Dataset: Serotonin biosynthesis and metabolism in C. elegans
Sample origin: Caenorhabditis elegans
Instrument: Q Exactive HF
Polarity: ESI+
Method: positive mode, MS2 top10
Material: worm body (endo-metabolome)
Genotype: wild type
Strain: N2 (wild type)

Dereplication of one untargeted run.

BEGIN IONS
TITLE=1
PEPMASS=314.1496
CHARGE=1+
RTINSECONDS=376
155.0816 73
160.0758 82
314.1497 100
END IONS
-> Ion C17H20N3O3+, likely [M+H]+ of C17H19N3O3; structure open.
Possible structures for C17H19N3O3 [M+H]+ (probability): CC12CCCN1C(=O)N(C1CC(=O)N(c3ccccc3)C1)C2=O: 0.25 | not listed: 0.75
Peaks: 155.0816 C7H11N2O2+ | 160.0758 C10H10NO+ | 314.1497 C17H20N3O3+ (precursor)

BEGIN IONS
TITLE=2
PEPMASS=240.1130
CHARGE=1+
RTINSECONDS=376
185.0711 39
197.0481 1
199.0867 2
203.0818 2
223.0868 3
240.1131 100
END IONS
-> Ion C14H14N3O+, likely [M+H]+ of C14H13N3O; structure open.
Possible structures for C14H13N3O [M+H]+ (probability): CC#Cc1ccc2c(=O)n3c(nc2c1)CNCC3: 0.04 | 2-(3,5-dimethylpyrazol-1-yl)quinolin-8-ol, Cc1cc(C)n(-c2ccc3cccc(O)c3n2)n1: 0.04 | Cc1cc(C)n(-c2ccc(O)c3cccnc23)n1 (in silico): 0.03 | not listed: 0.89
Peaks: 185.0711 C11H9N2O+ (C3H5N lost) | 199.0867 C12H11N2O+ (C2H3N lost) | 223.0868 C14H11N2O+ (NH3 lost) | 240.1131 C14H14N3O+ (precursor)

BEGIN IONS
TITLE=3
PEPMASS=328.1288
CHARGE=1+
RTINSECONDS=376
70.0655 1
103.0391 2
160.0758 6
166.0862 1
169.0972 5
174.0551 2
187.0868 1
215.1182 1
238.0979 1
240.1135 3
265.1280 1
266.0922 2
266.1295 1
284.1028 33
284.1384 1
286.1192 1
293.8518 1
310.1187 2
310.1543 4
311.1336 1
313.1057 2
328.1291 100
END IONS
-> Composition C17H18N3O4+; not identified further.
Peaks: 103.0391 C4H7O3+ | 160.0758 C10H10NO+ | 169.0972 C8H13N2O2+ | 174.0551 C10H8NO2+ | 240.1135 C14H14N3O+ (C3H4O3 lost) | 266.0922 C15H12N3O2+ (C2H6O2 lost) | 284.1028 C15H14N3O3+ (C2H4O lost) | 310.1187 C17H16N3O3+ (H2O lost) | 328.1291 C17H18N3O4+ (precursor)

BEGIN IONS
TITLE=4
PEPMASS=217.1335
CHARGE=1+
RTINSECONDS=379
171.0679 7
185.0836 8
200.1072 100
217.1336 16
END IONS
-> Ion C13H17N2O+, likely [M+H]+ of C13H16N2O; structure open.
Possible structures for C13H16N2O [M+H]+ (probability): Tetrahydroharmine, COc1ccc2c3c([nH]c2c1)C(C)NCC3: 0.41 | not listed: 0.59
Peaks: 200.1072 C13H14NO+ (NH3 lost) | 217.1336 C13H17N2O+ (precursor)

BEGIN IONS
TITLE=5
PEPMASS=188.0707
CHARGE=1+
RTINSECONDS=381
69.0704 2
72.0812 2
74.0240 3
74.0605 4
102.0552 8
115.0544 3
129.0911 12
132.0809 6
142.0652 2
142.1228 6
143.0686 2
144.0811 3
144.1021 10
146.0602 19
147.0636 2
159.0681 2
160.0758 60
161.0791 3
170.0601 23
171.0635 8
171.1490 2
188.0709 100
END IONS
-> Composition C11H10NO2+; not identified further.
Peaks: 74.0240 C2H4NO2+ | 115.0544 C9H7+ (C2H3NO2 lost) | 132.0809 C9H10N+ (C2O2 lost) | 144.0811 C10H10N+ (CO2 lost) | 146.0602 C9H8NO+ (C2H2O lost) | 160.0758 C10H10NO+ (CO lost) | 170.0601 C11H8NO+ (H2O lost) | 188.0709 C11H10NO2+ (precursor)

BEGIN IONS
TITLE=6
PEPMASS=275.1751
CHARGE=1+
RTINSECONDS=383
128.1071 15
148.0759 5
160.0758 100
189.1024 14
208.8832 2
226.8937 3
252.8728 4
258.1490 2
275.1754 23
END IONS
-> Composition C16H23N2O2+; not identified further. Class: Indoles and derivatives.
Peaks: 128.1071 C7H14NO+ | 148.0759 C9H10NO+ | 160.0758 C10H10NO+ | 189.1024 C11H13N2O+ (C5H10O lost) | 275.1754 C16H23N2O2+ (precursor)

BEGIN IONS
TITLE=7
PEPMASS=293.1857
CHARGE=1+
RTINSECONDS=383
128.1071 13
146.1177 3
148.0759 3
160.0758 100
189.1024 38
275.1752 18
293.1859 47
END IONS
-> Ion C16H25N2O3+, likely [M+H]+ of C16H24N2O3; structure open. Class: Indoles and derivatives.
Peaks: 128.1071 C7H14NO+ | 160.0758 C10H10NO+ | 189.1024 C11H13N2O+ | 275.1752 C16H23N2O2+ (H2O lost) | 293.1859 C16H25N2O3+ (precursor)

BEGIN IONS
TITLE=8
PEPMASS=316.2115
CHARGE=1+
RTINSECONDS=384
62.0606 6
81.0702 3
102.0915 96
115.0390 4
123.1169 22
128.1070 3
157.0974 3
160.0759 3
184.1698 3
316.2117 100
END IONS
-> Ion C16H30NO5+, likely [M+H]+ of C16H29NO5; structure open. Class: Fatty Acyls.
Possible structures for C16H29NO5 [M+H]+ (probability): COC(=O)CCC(=O)OCCN1C(C)(C)CC(O)CC1(C)C: 0.11 | CC1(C)CC(OC(=O)CCCC(=O)O)CC(C)(C)N1CCO (in silico): 0.03 | COC(=O)CCC(=O)OC1CC(C)(C)N(CCO)C(C)(C)C1 (in silico): 0.03 | not listed: 0.83
Peaks: 62.0606 C2H8NO+ | 102.0915 C5H12NO+ | 123.1169 C9H15+ | 316.2117 C16H30NO5+ (precursor)
